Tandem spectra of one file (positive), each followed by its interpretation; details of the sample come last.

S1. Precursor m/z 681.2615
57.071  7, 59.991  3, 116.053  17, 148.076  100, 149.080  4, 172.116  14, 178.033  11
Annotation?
Unassigned. tR 39.0 min.

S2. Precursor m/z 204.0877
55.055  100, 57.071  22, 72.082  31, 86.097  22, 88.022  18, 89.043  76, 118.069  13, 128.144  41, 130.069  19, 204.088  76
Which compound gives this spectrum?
Composition C9H18NS2+; not identified further. tR 39.3 min.

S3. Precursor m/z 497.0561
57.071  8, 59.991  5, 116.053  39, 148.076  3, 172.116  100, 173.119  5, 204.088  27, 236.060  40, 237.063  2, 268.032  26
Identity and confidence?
Unassigned. tR 39.2 min.

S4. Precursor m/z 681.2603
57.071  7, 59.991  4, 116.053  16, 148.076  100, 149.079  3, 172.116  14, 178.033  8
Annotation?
Not annotated. tR 39.0 min.

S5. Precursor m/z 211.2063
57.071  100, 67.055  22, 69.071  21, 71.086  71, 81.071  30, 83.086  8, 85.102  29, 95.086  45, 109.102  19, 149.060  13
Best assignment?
Composition C14H27O+; not identified further. Class: Fatty Acyls. tR 39.0 min.

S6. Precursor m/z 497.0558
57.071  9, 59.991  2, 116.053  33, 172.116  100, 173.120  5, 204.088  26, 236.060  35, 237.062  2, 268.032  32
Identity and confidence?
Unassigned. tR 39.2 min.

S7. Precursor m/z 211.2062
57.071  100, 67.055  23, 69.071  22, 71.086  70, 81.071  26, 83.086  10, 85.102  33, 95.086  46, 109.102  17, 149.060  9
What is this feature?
Composition C14H27O+; not identified further. Class: Fatty Acyls. tR 39.0 min.

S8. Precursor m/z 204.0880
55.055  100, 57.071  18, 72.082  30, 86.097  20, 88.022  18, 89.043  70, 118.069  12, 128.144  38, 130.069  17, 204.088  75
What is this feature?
Composition C9H18NS2+; not identified further. tR 39.3 min.

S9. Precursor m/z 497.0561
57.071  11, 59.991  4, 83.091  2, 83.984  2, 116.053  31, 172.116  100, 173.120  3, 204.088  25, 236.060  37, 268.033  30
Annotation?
Unassigned. tR 39.2 min.

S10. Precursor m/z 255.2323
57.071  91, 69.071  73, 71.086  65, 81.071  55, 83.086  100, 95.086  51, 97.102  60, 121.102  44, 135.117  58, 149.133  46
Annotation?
Composition C16H31O2+; not identified further. Class: Fatty Acyls. tR 39.0 min.

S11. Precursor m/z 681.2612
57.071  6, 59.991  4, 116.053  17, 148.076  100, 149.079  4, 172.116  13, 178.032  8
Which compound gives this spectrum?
C33H36F3N8O3S+ fits the precursor and fragments; [M+H]+ of C33H35F3N8O3S. Structure not assigned. tR 39.0 min.

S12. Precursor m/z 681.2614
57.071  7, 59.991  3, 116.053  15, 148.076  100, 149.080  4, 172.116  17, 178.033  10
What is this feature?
Not annotated. tR 39.1 min.

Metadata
Source given for the study: environmental samples
Study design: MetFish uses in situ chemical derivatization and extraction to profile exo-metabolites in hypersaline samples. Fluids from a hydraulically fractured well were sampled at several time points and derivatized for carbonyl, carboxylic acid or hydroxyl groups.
This injection: method: hydroxyl derivatization
Project: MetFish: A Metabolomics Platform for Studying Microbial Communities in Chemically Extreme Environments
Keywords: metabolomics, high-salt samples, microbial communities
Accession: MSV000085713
